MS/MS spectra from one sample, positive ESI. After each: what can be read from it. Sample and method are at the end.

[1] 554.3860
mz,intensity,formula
169.1322,999,C9H17N2O+
197.1265,900,C10H17N2O2+
328.2199,858,C16H30N3O4+
86.0958,704,C5H12N+
120.0794,333,C8H10N+
199.1788,172,C11H23N2O+
136.0746,79,C8H10NO+
231.1683,65,C11H23N2O3+
213.1578,47,C11H21N2O2+
110.0707,47,C5H8N3+
Annotation: C28H52N5O6+; most likely C28H51N5O6 as [M+H]+. No structure assigned. Elutes at 167 s.

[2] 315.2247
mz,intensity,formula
113.0587,999,C6H9O2+
315.2252,404,C16H31N2O4+ precursor
185.1631,296,C10H21N2O+
212.1622,49,C12H22NO2+
131.0690,39,
Annotation: C16H31N2O4+; most likely C16H30N2O4 as [M+H]+. No structure assigned. Elutes at 169 s.

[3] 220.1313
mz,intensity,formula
202.1207,999,C13H16NO+
220.1300,352,C13H18NO2+ precursor
132.0795,100,C9H10N+
161.0951,67,C11H13O+
174.1261,64,C12H16N+
91.0534,44,C7H7+
203.1414,35,
178.1211,34,
Annotation: C13H18NO2+; most likely C13H17NO2 as [M+H]+. No structure assigned. Elutes at 178 s.
Chance of each structure for C13H17NO2 [M+H]+: N-[4-(2-methylpropyl)phenyl]-2-oxopropanamide, CC(=O)C(=O)Nc1ccc(CC(C)C)cc1: 0.14 | not listed: 0.86

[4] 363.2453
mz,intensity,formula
185.1631,999,C10H21N2O+
287.1935,725,C14H27N2O4+
243.2043,620,C13H27N2O2+
142.1577,348,C9H20N+
168.1367,273,C10H18NO+
261.2145,220,C13H29N2O3+
269.1837,140,C14H25N2O3+
112.0748,100,C6H10NO+
226.1778,82,C13H24NO2+
159.1841,81,C9H23N2+
Annotation: C17H35N2O6+; most likely C17H34N2O6 as [M+H]+. No structure assigned. Elutes at 185 s.
Chance of each structure for C17H34N2O6 [M+H]+: O=C(NCCCCCCCCCNC(=O)OCCCO)OCCCO (in silico): 0.15 | not listed: 0.85

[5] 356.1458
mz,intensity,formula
205.0477,999,C11H9O4+
356.1466,687,C20H22NO5+ precursor
222.0743,533,C11H12NO4+
339.1194,244,C20H19O5+
161.0584,224,C10H9O2+
223.0581,162,C11H11O5+
204.0634,107,C11H10NO3+
120.0798,88,C8H10N+
86.0958,33,
177.0537,32,
Annotation: Ion formula C20H22NO5+; adduct and structure open. Class: Flavonoids. Elutes at 186 s.

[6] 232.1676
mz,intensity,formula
232.1673,999,C15H22NO+ precursor
163.1103,473,C11H15O+
173.0947,194,C12H13O+
161.0947,160,C11H13O+
215.1411,119,C15H19O+
147.0792,68,C10H11O+
82.0645,54,C5H8N+
159.0790,42,C11H11O+
145.0999,33,C11H13+
81.0442,22,
Annotation: Ion formula C15H22NO+; adduct and structure open. Elutes at 187 s.

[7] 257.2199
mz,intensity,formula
240.1938,999,C14H26NO2+
194.1888,191,C13H24N+
95.0848,95,C7H11+
121.1002,82,C9H13+
257.2212,74,C14H29N2O2+ precursor
177.1624,71,C13H21+
212.1992,48,C13H26NO+
109.1003,46,C8H13+
100.0748,42,C5H10NO+
Annotation: C14H29N2O2+; most likely C14H28N2O2 as [M+H]+. No structure assigned. Class: Fatty Acyls. Elutes at 195 s.
Chance of each structure: tetradecanediamide, NC(=O)CCCCCCCCCCCCC(N)=O as [M+H]+: 0.44 | 13-cyanotridecanoic acid, N#CCCCCCCCCCCCCC(=O)O as [M+NH4]+: 0.07 | not listed: 0.49

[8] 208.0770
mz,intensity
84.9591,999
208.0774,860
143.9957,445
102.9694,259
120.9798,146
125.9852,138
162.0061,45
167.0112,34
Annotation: Not annotated. Elutes at 228 s.

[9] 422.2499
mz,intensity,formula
179.1052,999,C11H15O2+
135.0793,761,C9H11O+
223.1312,467,C13H19O3+
267.1566,65,C15H23O4+
107.0481,48,C7H7O+
Annotation: Ion formula C23H36NO6+; adduct and structure open. Class: Benzene and substituted derivatives. Elutes at 229 s.

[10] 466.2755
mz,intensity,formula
135.0791,999,C9H11O+
223.1313,964,C13H19O3+
179.1052,386,C11H15O2+
267.1549,166,
89.0589,108,
133.0856,94,
144.0640,47,
271.8374,32,
386.0732,30,
Annotation: C25H40NO7+; most likely C25H36O7 as [M+NH4]+. No structure assigned. Class: Benzene and substituted derivatives. Elutes at 232 s.
Chance of each structure for C25H36O7 [M+NH4]+: CC(C)(c1ccc(OCCOCCO)cc1)c1ccc(OCCOCCOCCO)cc1 (in silico): 0.21 | not listed: 0.79

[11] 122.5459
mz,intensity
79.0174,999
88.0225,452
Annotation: Unassigned. Elutes at 236 s.

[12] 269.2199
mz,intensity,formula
129.1012,999,C6H13N2O+
84.0802,209,C5H10N+
251.1969,175,
81.0694,115,C6H9+
85.0642,107,C5H9O+
123.1158,77,C9H15+
95.0847,74,C7H11+
133.1001,74,C10H13+
97.1005,69,C7H13+
233.1880,68,
Annotation: Ion formula C15H29N2O2+; adduct and structure open. Elutes at 236 s.
Chance of each structure: Lys-C9:0, CCCCCCCCC(=O)NC(CCCCN)C(=O)O as [M+H-H2O]+ (in silico): 0.14 | N-(2-oxoazepan-3-yl)nonanamide, CCCCCCCCC(=O)NC1CCCCNC1=O as [M+H]+: 0.03 | not listed: 0.83

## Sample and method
Organism or sample type: Homo sapiens
Instrument: Q Exactive
Preparation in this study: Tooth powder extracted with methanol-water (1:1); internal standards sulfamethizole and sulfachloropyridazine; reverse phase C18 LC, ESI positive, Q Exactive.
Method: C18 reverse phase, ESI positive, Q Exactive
Clinical group: no disease reported
Material: tooth powder
Extract: methanol-water (1:1)
Study: phase2 1000 teeth
